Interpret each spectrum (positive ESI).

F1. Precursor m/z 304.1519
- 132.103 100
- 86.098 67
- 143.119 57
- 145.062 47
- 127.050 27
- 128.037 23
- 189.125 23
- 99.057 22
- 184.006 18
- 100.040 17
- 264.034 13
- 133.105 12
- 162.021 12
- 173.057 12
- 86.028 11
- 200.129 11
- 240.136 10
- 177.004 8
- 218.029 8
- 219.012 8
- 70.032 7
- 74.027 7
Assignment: Likely formula C12H21N3O6 ([M+H]+, ion C12H22N3O6+). Confidence 0.93. RT = 59 s.
Assigned peaks: 86.098 C5H12N+ | 99.057 C4H7N2O+ | 100.040 C4H6NO2+ | 132.103 C6H14NO2+ (loss of C6H8N2O4) | 143.119 C7H15N2O+ (loss of C5H7NO5) | 145.062 C5H9N2O3+ (loss of C7H13NO3) | 173.057 C6H9N2O4+ (loss of C6H13NO2) | 189.125 C8H17N2O3+ (loss of C4H5NO3) | 200.129 C10H18NO3+ (loss of C2H4N2O3) | 240.136 C11H18N3O3+ (loss of CH2O2 + H2O)
Structure candidates for C12H21N3O6 [M+H]+, most likely first: 16% Asp-Gly-Leu, CC(C)CC(NC(=O)CNC(=O)C(N)CC(=O)O)C(=O)O | 9% Asp-Gly-Ile, CCC(C)C(NC(=O)CNC(=O)C(N)CC(=O)O)C(=O)O | 75% none of these

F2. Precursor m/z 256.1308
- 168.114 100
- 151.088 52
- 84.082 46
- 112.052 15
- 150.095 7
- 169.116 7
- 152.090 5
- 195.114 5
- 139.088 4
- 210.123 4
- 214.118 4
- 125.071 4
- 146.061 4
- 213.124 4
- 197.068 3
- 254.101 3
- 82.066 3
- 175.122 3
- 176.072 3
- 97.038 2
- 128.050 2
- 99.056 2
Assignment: Likely formula C11H17N3O4 ([M+H]+, ion C11H18N3O4+). Confidence 0.95. RT = 60 s.
Assigned peaks: 84.082 C5H10N+ (loss of C6H8N2O4) | 112.052 C4H6N3O+ (loss of C7H12O3) | 139.088 C7H11N2O+ (loss of C4H7NO3) | 151.088 C8H11N2O+ (loss of C3H7NO3) | 168.114 C8H14N3O+ (loss of C3H4O3) | 195.114 C10H15N2O2+ (loss of CH3NO2)
Structure candidates for C11H17N3O4 [M+H]+, most likely first: 20% CC(=O)NC(CCCCNC(=O)CC#N)C(=O)O (in silico) | 3% [C-]#[N+]CC(=O)NCCCCC(NC(C)=O)C(=O)O (in silico) | 77% none of these

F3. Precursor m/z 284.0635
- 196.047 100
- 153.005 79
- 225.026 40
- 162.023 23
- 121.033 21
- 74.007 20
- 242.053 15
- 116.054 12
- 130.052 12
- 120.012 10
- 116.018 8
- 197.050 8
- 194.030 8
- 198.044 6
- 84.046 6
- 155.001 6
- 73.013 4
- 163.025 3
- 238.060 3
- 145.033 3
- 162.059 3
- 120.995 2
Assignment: Likely formula C9H17NO5S2 ([M+H]+, ion C9H18NO5S2+). Confidence 1.00. RT = 60 s.
Assigned peaks: 74.007 C2H4NS+ | 84.046 C4H6NO+ | 116.018 C4H6NOS+ (loss of C5H12O4S) | 116.054 C5H10NS+ (loss of C4H8O5S) | 120.012 C3H6NO2S+ (loss of C6H12O3S) | 121.033 C4H9O2S+ (loss of C5H9NO3S) | 130.052 C5H8NO3+ (loss of C4H10O2S2) | 153.005 C4H9O2S2+ (loss of C5H9NO3) | 155.001 C3H7O5S+ (loss of C6H11NS) | 162.023 C5H8NO3S+ (loss of C4H10O2S) | 194.030 C9H8NO2S+ (loss of H10O3S) | 196.047 C6H14NO2S2+ (loss of C3H4O3) | 225.026 C7H13O4S2+ (loss of C2H5NO) | 242.053 C7H16NO4S2+ (loss of C2H2O)
Structure candidates for C9H17NO5S2 [M+H]+, most likely first: 17% CC(=O)NC(CSCCCS(C)(=O)=O)C(=O)O (in silico) | 83% none of these

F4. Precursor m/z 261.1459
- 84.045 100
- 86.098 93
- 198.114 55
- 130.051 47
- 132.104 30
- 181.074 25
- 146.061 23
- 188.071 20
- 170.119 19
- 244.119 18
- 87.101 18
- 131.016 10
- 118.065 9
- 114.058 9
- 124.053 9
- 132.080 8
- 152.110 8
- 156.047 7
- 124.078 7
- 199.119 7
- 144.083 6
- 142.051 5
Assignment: [M+H]+ of C11H20N2O5. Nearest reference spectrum gamma-Glutamylleucine, C(CC(N)C(=O)O)C(=O)NC(CC(C)C)C(=O)O; the fit is partial, so an isomer is as likely. RT = 64 s.
Assigned peaks: 84.045 C4H6NO+ (loss of C7H15NO4) | 86.098 C5H12N+ (loss of C6H9NO5) | 130.051 C5H8NO3+ (loss of C6H13NO2) | 132.104 C6H14NO2+ (loss of C5H7NO3) | 142.051 C6H8NO3+ (loss of C5H13NO2) | 170.119 C9H16NO2+ (loss of C2H5NO3) | 198.114 C10H16NO3+ (loss of CH5NO2) | 244.119 C11H18NO5+ (loss of NH3)

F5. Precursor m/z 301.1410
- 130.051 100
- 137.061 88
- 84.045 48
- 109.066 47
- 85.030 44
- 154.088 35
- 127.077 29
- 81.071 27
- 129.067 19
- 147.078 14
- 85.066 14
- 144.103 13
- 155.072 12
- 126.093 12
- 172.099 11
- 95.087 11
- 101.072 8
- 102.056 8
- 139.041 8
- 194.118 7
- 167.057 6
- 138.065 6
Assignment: Likely formula C13H20N2O6 ([M+H]+, ion C13H21N2O6+). Confidence 0.92. RT = 72 s.
Assigned peaks: 81.071 C6H9+ | 84.045 C4H6NO+ | 85.030 C4H5O2+ | 85.066 C5H9O+ | 95.087 C7H11+ | 101.072 C4H9N2O+ | 102.056 C4H8NO2+ (loss of C9H13NO4) | 109.066 C7H9O+ (loss of C6H12N2O5) | 126.093 C7H12NO+ (loss of C6H9NO5) | 127.077 C7H11O2+ (loss of C6H10N2O4) | 129.067 C5H9N2O2+ (loss of C8H12O4) | 130.051 C5H8NO3+ (loss of C8H13NO3) | 137.061 C8H9O2+ (loss of C5H12N2O4) | 139.041 C7H7O3+ (loss of C6H14N2O3) | 144.103 C7H14NO2+ (loss of C6H7NO4) | 147.078 C5H11N2O3+ (loss of C8H10O3) | 154.088 C8H12NO2+ (loss of C5H9NO4) | 155.072 C8H11O3+ (loss of C5H10N2O3) | 167.057 C5H11O6+ (loss of C8H10N2) | 172.099 C8H14NO3+ (loss of C5H7NO3) | 194.118 C11H16NO2+ (loss of C2H5NO4)

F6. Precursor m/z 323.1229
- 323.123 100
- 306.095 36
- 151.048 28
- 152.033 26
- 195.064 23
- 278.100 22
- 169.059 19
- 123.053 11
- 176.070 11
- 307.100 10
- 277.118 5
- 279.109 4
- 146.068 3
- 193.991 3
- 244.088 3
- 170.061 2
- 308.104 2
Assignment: Likely formula C13H20N2O6 ([M+Na]+, ion C13H20N2NaO6+). Likely class: Carboxylic acids and derivatives. Confidence 0.97. RT = 72 s.
Assigned peaks: 123.053 C4H8N2NaO+ | 151.048 C5H8N2NaO2+ (loss of C8H12O4) | 152.033 C5H7NNaO3+ (loss of C8H13NO3) | 169.059 C5H10N2NaO3+ (loss of C8H10O3) | 176.070 C8H11NNaO2+ (loss of C5H9NO4) | 277.118 C12H18N2NaO4+ (loss of CH2O2) | 278.100 C12H17NNaO5+ (loss of CH3NO) | 306.095 C13H17NNaO6+ (loss of NH3) | 323.123 precursor

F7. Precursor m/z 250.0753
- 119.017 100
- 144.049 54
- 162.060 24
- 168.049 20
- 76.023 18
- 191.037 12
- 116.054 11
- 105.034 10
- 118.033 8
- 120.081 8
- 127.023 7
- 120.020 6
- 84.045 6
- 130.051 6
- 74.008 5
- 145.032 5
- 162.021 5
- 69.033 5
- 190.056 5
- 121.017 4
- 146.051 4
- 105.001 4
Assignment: Likely formula C9H15NO5S ([M+H]+, ion C9H16NO5S+). Confidence 0.98. RT = 80 s.
Assigned peaks: 69.033 C4H5O+ (loss of C5H11NO4S) | 76.023 C2H6NS+ (loss of C7H10O5) | 84.045 C4H6NO+ (loss of C5H10O4S) | 105.034 C7H5O+ (loss of C2H11NO4S) | 116.054 C5H10NS+ (loss of C4H6O5) | 118.033 C4H8NOS+ (loss of C5H8O4) | 119.017 C4H7O2S+ (loss of C5H9NO3) | 120.081 C8H10N+ (loss of CH6O5S) | 127.023 C6H7OS+ (loss of C3H9NO4) | 130.051 C5H8NO3+ (loss of C4H8O2S) | 144.049 C6H10NOS+ (loss of C3H6O4) | 145.032 C6H9O2S+ (loss of C3H7NO3) | 162.060 C6H12NO2S+ (loss of C3H4O3) | 168.049 C8H10NOS+ (loss of CH6O4) | 190.056 C7H12NO3S+ (loss of C2H4O2)
Structure candidates for C9H15NO5S [M+H]+, most likely first: 26% CC(=O)NC(CSCC(C)C(=O)O)C(=O)O | 3% 2-(2-acetamido-2-carboxyethyl)sulfanylbutanoic acid, CCC(SCC(NC(C)=O)C(=O)O)C(=O)O | 3% CC(=O)NC(CSCCCC(=O)O)C(=O)O (in silico) | 68% none of these

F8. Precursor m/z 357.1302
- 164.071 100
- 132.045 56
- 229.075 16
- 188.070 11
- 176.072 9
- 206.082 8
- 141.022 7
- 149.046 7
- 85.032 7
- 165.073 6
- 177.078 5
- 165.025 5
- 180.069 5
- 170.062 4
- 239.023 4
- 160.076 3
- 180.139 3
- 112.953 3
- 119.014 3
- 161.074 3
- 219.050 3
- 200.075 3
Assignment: Likely formula C15H17NO8 ([M+NH4]+, ion C15H21N2O8+). Confidence 0.95. RT = 91 s.
Assigned peaks: 132.045 C8H6NO+ | 149.046 C5H9O5+ | 164.071 C9H10NO2+ (loss of C6H11NO6) | 170.062 C11H8NO+ (loss of C4H13NO7) | 176.072 C10H10NO2+ (loss of C5H11NO6) | 177.078 C7H13O5+ (loss of C8H8N2O3) | 206.082 C11H12NO3+ (loss of C4H9NO5)
Structure candidates for C15H17NO8 [M+NH4]+, most likely first: 10% 6-Hydroxy-5-methoxyindole glucuronide, COc1cc2cc[nH]c2cc1OC1OC(C(=O)O)C(O)C(O)C1O | 4% 5-Hydroxy-6-methoxyindole glucuronide, COc1cc2[nH]ccc2cc1OC1OC(C(=O)O)C(O)C(O)C1O | 86% none of these

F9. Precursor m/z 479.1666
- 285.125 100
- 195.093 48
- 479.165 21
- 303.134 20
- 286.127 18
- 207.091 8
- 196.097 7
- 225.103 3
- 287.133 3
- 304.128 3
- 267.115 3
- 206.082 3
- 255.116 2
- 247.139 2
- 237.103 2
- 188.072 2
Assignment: Likely formula C22H26N2O10 ([M+H]+, ion C22H27N2O10+). Confidence 0.92. RT = 94 s.
Assigned peaks: 195.093 C13H11N2+ | 285.125 C16H17N2O3+ (loss of C6H10O7) | 479.165 precursor
Structure candidates for C22H26N2O10 [M+H]+, most likely first: 14% O=C(O)C1OC(OC(CC(O)C(O)CO)c2nccc3c2[nH]c2ccccc23)C(O)C(O)C1O (in silico) | 6% O=C(O)C1OC(OC(CC(O)c2nccc3c2[nH]c2ccccc23)C(O)CO)C(O)C(O)C1O (in silico) | 80% none of these

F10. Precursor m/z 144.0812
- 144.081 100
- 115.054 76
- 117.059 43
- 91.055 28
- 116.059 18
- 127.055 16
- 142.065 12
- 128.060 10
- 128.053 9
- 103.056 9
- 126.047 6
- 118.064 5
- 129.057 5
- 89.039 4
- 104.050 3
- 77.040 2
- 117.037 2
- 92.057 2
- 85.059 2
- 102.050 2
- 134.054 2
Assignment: Composition C10H10N+; not identified further. Likely class: Indoles and derivatives. Confidence 1.00. RT = 99 s.
Assigned peaks: 89.039 C7H5+ (loss of C3H5N) | 91.055 C7H7+ (loss of C3H3N) | 103.056 C8H7+ (loss of C2H3N) | 115.054 C9H7+ (loss of CH3N) | 127.055 C10H7+ (loss of NH3) | 144.081 precursor

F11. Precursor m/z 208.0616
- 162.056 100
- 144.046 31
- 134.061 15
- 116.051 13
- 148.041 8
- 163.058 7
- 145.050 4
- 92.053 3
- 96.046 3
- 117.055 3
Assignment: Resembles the [M+H]+ spectrum of 2-oxo-1,2,3,4-tetrahydroquinoline-4-carboxylic acid (O=C1CC(C(=O)O)c2ccccc2N1, m/z 192.0655); the precursor differs by +O. (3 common, 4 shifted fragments) Ion C10H10NO4+, neutral C10H9NO4. Likely change: an extra oxygen (hydroxylated or oxidized form). The link is tentative. RT = 109 s.
Assigned peaks: 134.061 C8H8NO+ (loss of C2H2O3) | 144.046 C9H6NO+ (loss of CH2O2 + H2O) | 148.041 C8H6NO2+ (loss of C2H4O2) | 162.056 C9H8NO2+ (loss of CH2O2)

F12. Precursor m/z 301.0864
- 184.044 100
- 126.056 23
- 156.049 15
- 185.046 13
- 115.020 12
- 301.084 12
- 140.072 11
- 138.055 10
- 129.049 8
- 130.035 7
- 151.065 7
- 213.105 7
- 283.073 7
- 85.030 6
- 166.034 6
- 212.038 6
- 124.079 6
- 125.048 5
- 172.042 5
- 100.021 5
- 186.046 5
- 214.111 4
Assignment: Likely formula C12H16N2O5S ([M+H]+, ion C12H17N2O5S+). Confidence 0.90. RT = 115 s.
Assigned peaks: 85.030 C4H5O2+ | 100.021 C4H6NS+ | 126.056 C6H8NO2+ (loss of C6H9NO3S) | 129.049 C5H9N2S+ (loss of C7H8O5) | 138.055 C7H8NO2+ (loss of C5H9NO3S) | 140.072 C7H10NO2+ (loss of C5H7NO3S) | 156.049 C7H10NOS+ (loss of C5H7NO4) | 166.034 C8H8NOS+ (loss of C4H9NO4) | 172.042 C10H6NO2+ (loss of C2H11NO3S) | 184.044 C8H10NO2S+ (loss of C4H7NO3) | 212.038 C9H10NO3S+ (loss of C3H7NO2) | 214.111 C10H16NO4+ (loss of C2HNOS)

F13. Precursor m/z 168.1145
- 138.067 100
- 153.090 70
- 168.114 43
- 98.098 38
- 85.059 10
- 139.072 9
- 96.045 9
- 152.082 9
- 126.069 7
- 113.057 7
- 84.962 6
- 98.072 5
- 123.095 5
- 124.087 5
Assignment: Likely formula C8H13N3O ([M+H]+, ion C8H14N3O+). Confidence 0.97. RT = 118 s.
Assigned peaks: 96.045 C5H6NO+ (loss of C3H8N2) | 98.072 C4H8N3+ (loss of C4H6O) | 98.098 C6H12N+ (loss of C2H2N2O) | 124.087 C6H10N3+ (loss of C2H4O) | 126.069 C5H8N3O+ (loss of C3H6) | 138.067 C6H8N3O+ (loss of C2H6) | 152.082 C7H10N3O+ (loss of CH4) | 168.114 precursor

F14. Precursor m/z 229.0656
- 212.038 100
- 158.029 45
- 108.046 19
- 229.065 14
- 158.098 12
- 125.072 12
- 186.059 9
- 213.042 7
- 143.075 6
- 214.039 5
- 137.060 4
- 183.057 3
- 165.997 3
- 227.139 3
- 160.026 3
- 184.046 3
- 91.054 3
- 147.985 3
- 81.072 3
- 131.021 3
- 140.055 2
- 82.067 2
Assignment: Likely formula C9H12N2O3S ([M+H]+, ion C9H13N2O3S+). Confidence 0.91. RT = 132 s.
Assigned peaks: 108.046 C6H6NO+ (loss of C3H7NO2S) | 125.072 C6H9N2O+ (loss of C3H4O2S) | 158.029 C6H8NO2S+ (loss of C3H5NO) | 186.059 C8H12NO2S+ (loss of HNCO) | 212.038 C9H10NO3S+ (loss of NH3) | 229.065 precursor

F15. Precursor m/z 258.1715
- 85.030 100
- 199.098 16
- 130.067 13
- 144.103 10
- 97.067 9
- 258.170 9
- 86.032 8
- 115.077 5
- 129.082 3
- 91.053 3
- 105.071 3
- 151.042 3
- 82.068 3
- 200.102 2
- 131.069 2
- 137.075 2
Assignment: Level 3: CAR 6:1 | C13H23NO4 | [M+H]+. RT = 153 s.
Assigned peaks: 85.030 C4H5O2+ (loss of C9H19NO2) | 97.067 C6H9O+ (loss of C7H15NO3) | 115.077 C6H11O2+ (loss of C7H13NO2) | 130.067 C9H8N+ (loss of C4H16O4) | 144.103 C7H14NO2+ (loss of C6H10O2) | 199.098 C10H15O4+ (loss of C3H9N) | 258.170 precursor

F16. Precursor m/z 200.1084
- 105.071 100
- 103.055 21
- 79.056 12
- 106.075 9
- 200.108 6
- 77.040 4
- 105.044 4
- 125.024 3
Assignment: Composition C13H14NO+; not identified further. Confidence 0.99. RT = 153 s.
Assigned peaks: 77.040 C6H5+ (loss of C7H9NO) | 79.056 C6H7+ (loss of C7H7NO) | 103.055 C8H7+ (loss of C5H7NO) | 105.071 C8H9+ (loss of C5H5NO) | 200.108 precursor

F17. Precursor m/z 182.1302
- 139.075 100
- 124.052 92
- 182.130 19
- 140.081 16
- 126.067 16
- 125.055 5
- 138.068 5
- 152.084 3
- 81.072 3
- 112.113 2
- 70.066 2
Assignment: Likely formula C9H15N3O ([M+H]+, ion C9H16N3O+). Confidence 0.98. RT = 174 s.
Assigned peaks: 124.052 C5H6N3O+ (loss of C4H10) | 126.067 C5H8N3O+ (loss of C4H8) | 138.068 C6H8N3O+ (loss of C3H8) | 182.130 precursor

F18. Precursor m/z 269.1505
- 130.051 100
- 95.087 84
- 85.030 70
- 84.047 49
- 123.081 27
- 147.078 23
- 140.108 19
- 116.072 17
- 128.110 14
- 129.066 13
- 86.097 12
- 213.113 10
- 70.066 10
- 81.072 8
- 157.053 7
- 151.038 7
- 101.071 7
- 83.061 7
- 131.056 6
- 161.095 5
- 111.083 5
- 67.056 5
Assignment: Likely formula C13H20N2O4 ([M+H]+, ion C13H21N2O4+). Likely class: Carboxylic acids and derivatives. Confidence 0.71. RT = 193 s.
Assigned peaks: 67.056 C5H7+ | 70.066 C4H8N+ (loss of C9H13NO4) | 81.072 C6H9+ (loss of C7H12N2O4) | 83.061 C4H7N2+ (loss of C9H14O4) | 85.030 C4H5O2+ (loss of C9H16N2O2) | 86.097 C5H12N+ (loss of C8H9NO4) | 95.087 C7H11+ (loss of C6H10N2O4) | 101.071 C4H9N2O+ (loss of C9H12O3) | 116.072 C5H10NO2+ (loss of C8H11NO2) | 123.081 C8H11O+ (loss of C5H10N2O3) | 129.066 C5H9N2O2+ (loss of C8H12O2) | 130.051 C5H8NO3+ (loss of C8H13NO) | 140.108 C8H14NO+ (loss of C5H7NO3) | 147.078 C5H11N2O3+ (loss of C8H10O) | 213.113 C11H17O4+ (loss of C2H4N2)

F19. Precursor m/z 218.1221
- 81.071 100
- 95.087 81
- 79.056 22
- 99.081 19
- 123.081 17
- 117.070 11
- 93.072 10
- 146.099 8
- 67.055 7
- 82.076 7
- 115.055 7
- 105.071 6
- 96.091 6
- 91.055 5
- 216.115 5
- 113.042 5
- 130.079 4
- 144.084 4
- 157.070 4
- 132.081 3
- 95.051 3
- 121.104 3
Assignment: Composition C10H20NO2S+; not identified further. Confidence 0.96. RT = 193 s.
Assigned peaks: 67.055 C5H7+ (loss of C5H13NO2S) | 79.056 C6H7+ (loss of C4H13NO2S) | 81.071 C6H9+ (loss of C4H11NO2S) | 91.055 C7H7+ (loss of C3H13NO2S) | 93.072 C7H9+ (loss of C3H11NO2S) | 95.087 C7H11+ (loss of C3H9NO2S) | 99.081 C6H11O+ (loss of C4H9NOS) | 105.071 C8H9+ (loss of C2H11NO2S) | 113.042 C6H9S+ (loss of C4H11NO2) | 115.055 C9H7+ (loss of CH13NO2S) | 117.070 C9H9+ (loss of CH11NO2S) | 123.081 C8H11O+ (loss of C2H9NOS) | 146.099 C10H12N+ (loss of H8O2S)

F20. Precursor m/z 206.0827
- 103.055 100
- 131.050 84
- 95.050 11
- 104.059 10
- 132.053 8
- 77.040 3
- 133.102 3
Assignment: Composition C11H12NO3+; not identified further. Confidence 0.92. RT = 203 s.
Assigned peaks: 95.050 C6H7O+ (loss of C5H5NO2) | 103.055 C8H7+ (loss of C3H5NO3) | 131.050 C9H7O+ (loss of C2H5NO2)

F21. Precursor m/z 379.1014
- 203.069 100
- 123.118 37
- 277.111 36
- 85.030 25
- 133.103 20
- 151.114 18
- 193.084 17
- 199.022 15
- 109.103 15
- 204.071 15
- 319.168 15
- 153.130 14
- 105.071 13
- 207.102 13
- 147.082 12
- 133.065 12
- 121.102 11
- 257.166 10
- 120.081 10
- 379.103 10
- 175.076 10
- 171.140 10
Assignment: Likely formula C16H20O9 ([M+Na]+, ion C16H20NaO9+). This ion alone may not settle the call. Confidence 0.92. RT = 208 s.
Assigned peaks: 85.030 C4H5O2+ | 105.071 C8H9+ | 109.103 C8H13+ | 121.102 C9H13+ | 123.118 C9H15+ | 133.103 C10H13+ | 147.082 C10H11O+ | 151.114 C10H15O+ | 193.084 C9H14NaO3+ (loss of C7H6O6) | 199.022 C6H8NaO6+ (loss of C10H12O3) | 203.069 C10H12NaO3+ (loss of C6H8O6) | 277.111 C15H17O5+ (loss of CH3NaO4) | 379.103 precursor

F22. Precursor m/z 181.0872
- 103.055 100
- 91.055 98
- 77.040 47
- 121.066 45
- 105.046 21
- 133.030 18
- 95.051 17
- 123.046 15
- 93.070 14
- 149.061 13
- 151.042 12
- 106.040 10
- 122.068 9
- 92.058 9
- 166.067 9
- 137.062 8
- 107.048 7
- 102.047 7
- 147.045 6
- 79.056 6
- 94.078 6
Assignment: Composition C10H13O3+; not identified further. Confidence 1.00. RT = 209 s.
Assigned peaks: 77.040 C6H5+ (loss of C4H8O3) | 79.056 C6H7+ (loss of C4H6O3) | 91.055 C7H7+ (loss of C3H6O3) | 93.070 C7H9+ (loss of C3H4O3) | 95.051 C6H7O+ (loss of C4H6O2) | 103.055 C8H7+ (loss of C2H6O3) | 121.066 C8H9O+ (loss of C2H4O2) | 123.046 C7H7O2+ (loss of C3H6O) | 133.030 C8H5O2+ (loss of C2H8O) | 137.062 C8H9O2+ (loss of C2H4O) | 147.045 C9H7O2+ (loss of CH6O) | 149.061 C9H9O2+ (loss of CH4O)

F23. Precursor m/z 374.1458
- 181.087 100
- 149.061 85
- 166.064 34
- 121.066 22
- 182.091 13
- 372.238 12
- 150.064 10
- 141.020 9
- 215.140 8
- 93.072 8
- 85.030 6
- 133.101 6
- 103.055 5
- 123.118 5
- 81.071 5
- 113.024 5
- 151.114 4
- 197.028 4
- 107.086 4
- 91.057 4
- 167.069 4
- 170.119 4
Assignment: Likely formula C16H20O9 ([M+NH4]+, ion C16H24NO9+). Confidence 0.96. RT = 209 s.
Assigned peaks: 81.071 C6H9+ | 85.030 C4H5O2+ | 93.072 C7H9+ | 103.055 C8H7+ | 107.086 C8H11+ | 113.024 C5H5O3+ | 121.066 C8H9O+ | 123.118 C9H15+ | 133.101 C10H13+ | 141.020 C6H5O4+ | 149.061 C9H9O2+ | 151.114 C10H15O+ | 181.087 C10H13O3+ (loss of C6H11NO6)

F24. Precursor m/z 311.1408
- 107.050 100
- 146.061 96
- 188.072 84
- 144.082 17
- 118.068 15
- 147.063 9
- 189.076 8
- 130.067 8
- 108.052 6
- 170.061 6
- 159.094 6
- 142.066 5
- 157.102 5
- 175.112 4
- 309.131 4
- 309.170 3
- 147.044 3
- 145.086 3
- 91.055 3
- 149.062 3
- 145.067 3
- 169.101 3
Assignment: Likely formula C18H18N2O3 ([M+H]+, ion C18H19N2O3+). Confidence 0.99. RT = 209 s.
Assigned peaks: 107.050 C7H7O+ | 130.067 C9H8N+ (loss of C9H11NO3) | 142.066 C10H8N+ (loss of C8H11NO3) | 144.082 C10H10N+ (loss of C8H9NO3) | 146.061 C9H8NO+ (loss of C9H11NO2) | 157.102 C12H13+ (loss of C6H6N2O3) | 170.061 C11H8NO+ (loss of C7H11NO2) | 175.112 C12H15O+ (loss of C6H4N2O2) | 188.072 C11H10NO2+ (loss of C7H9NO)
Structure candidates for C18H18N2O3 [M+H]+, most likely first: 30% O=C(O)C(Cc1c[nH]c2ccccc12)NCc1ccc(O)cc1 | 70% none of these

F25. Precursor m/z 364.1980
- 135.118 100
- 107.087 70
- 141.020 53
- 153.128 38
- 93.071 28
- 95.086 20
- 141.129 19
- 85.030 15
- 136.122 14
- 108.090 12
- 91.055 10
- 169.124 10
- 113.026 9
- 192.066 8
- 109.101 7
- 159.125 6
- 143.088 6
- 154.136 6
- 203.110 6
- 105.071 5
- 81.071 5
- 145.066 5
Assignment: Likely formula C16H26O8 ([M+NH4]+, ion C16H30NO8+). Confidence 0.97. RT = 215 s.
Assigned peaks: 81.071 C6H9+ | 85.030 C4H5O2+ | 91.055 C7H7+ | 93.071 C7H9+ | 95.086 C7H11+ | 105.071 C8H9+ | 107.087 C8H11+ | 109.101 C8H13+ | 135.118 C10H15+ | 141.020 C6H5O4+ | 141.129 C9H17O+ | 143.088 C11H11+ | 145.066 C10H9O+ | 153.128 C10H17O+ | 169.124 C10H17O2+ (loss of C6H13NO6) | 192.066 C10H10NO3+ (loss of C6H20O5)

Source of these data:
Organism or sample type: Homo sapiens
Instrument: maXis
Preparation in this study: Swabs extracted in 90% ethanol; samples injected in 50% MeOH with 1 uM sulfadimethoxine; C18 reversed-phase UHPLC on a Bruker maXis Impact, positive mode MS/MS.
This injection: clinical group: pregnant; treatment: after probiotic supplement; method: C18 RP-UHPLC, positive, Bruker maXis Impact; material: urine
Data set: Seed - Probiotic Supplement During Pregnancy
